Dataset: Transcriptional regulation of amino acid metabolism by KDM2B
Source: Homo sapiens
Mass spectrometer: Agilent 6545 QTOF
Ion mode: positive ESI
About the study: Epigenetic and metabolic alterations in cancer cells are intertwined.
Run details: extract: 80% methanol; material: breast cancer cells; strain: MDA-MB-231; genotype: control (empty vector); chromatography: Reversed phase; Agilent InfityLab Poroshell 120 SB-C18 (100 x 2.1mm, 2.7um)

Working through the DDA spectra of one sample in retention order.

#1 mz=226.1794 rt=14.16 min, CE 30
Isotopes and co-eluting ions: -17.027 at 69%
(226.1797, 100)(C13H24NO2+ precursor)  (180.1750, 82)(C12H22N+ loss of CH2O2)  (163.1487, 44)(C12H19+ loss of CH5NO2)  (95.0864, 35)(C7H11+)  (83.0864, 30)(C6H11+)  (81.0709, 27)(C6H9+)  (109.1016, 21)(C8H13+)  (97.1018, 20)(C7H13+)  (73.0403, 19)  (107.0859, 19)(C8H11+)  (181.1584, 17)(C12H21O+ loss of CH3NO)  (121.1011, 17)(C9H13+)  (198.1857, 16)(C12H24NO+ loss of CO)  (111.0812, 13)(C7H11O+)  (69.0708, 13)(C5H9+)  (57.0709, 11)(C4H9+)  (208.1683, 11)  (67.0552, 11)(C5H7+)  (173.1331, 10)(C13H17+ loss of 2 H2O + NH3)  (93.0701, 10)(C7H9+)  (123.1168, 9)(C9H15+)  (135.1161, 9)
Which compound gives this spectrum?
The ion is C13H24NO2+. Confidence 1.00.
Structure candidates, most likely first: 13-amino-13-oxotridecanoic acid, NC(=O)CCCCCCCCCCCC(=O)O as [M+H-H2O]+ (in silico), p=0.09; azacyclotetradecane-2,14-dione, O=C1CCCCCCCCCCCC(=O)N1 as [M+H]+, p=0.03; 12-(methylamino)-12-oxododecanoic acid, CNC(=O)CCCCCCCCCCC(=O)O as [M+H-H2O]+, p=0.03; none of these, p=0.85

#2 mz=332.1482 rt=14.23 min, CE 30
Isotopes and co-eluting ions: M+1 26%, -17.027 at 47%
(149.0595, 100)(C9H9O2+)  (58.0660, 28)  (74.0972, 24)  (223.0635, 20)  (140.1441, 18)  (117.0739, 17)  (57.0709, 12)(C4H9+)  (98.9846, 11)  (131.0878, 10)  (93.0376, 8)  (83.0862, 7)(C6H11+)  (71.0863, 7)(C5H11+)  (95.0863, 7)(C7H11+)  (135.0833, 7)  (75.0265, 6)  (150.0622, 6)  (97.1017, 5)(C7H13+)  (109.1014, 5)(C8H13+)  (225.0420, 5)  (299.0608, 5)  (77.0064, 5)  (85.1018, 4)(C6H13+)
Identity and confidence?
The ion is C18H22NO5+. Confidence 0.95.

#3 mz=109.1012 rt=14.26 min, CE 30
(109.1015, 100)(C8H13+ precursor)  (67.0552, 91)(C5H7+ loss of C3H6)  (81.0707, 23)(C6H9+ loss of C2H4)  (79.0550, 15)(C6H7+ loss of C2H6)  (70.9920, 9)
Best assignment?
The ion is C8H13+. Confidence 1.00.

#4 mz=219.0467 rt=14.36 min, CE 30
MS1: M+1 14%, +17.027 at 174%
(141.0009, 100)(C6H5O2S+ loss of C6H6)  (219.0488, 79)(C12H11O2S+ precursor)  (53.0395, 32)(C4H5+)  (95.0494, 16)(C6H7O+)  (105.0452, 14)  (137.1069, 12)  (57.0705, 7)  (59.0498, 5)  (77.0391, 5)(C6H5+ phenyl)  (173.1330, 4)  (176.1426, 4)  (58.0660, 3)  (69.0707, 3)  (142.0035, 3)  (135.0804, 3)  (163.1109, 3)  (201.1632, 2)  (149.0957, 2)  (121.1011, 2)  (191.0859, 2)  (123.0804, 2)  (159.1158, 2)
What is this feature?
C12H10O2S, seen as [M+H]+; assigned to Diphenylsulfone, O=S(=O)(c1ccccc1)c1ccccc1. Class: Benzene and substituted derivatives. Confidence 0.91.
Structure candidates for C12H10O2S [M+H]+, most likely first: Diphenylsulfone, O=S(=O)(c1ccccc1)c1ccccc1, p=0.91; none of these, p=0.09

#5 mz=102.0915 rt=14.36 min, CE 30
(74.0971, 100)(C4H12N+ loss of CO)  (58.0660, 40)(C3H8N+ loss of C2H4O)  (72.0817, 16)(C4H10N+ loss of CH2O)  (87.0680, 8)  (57.0709, 6)(C4H9+ loss of CH3NO)
Which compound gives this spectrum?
The ion is C5H12NO+. Confidence 0.94.
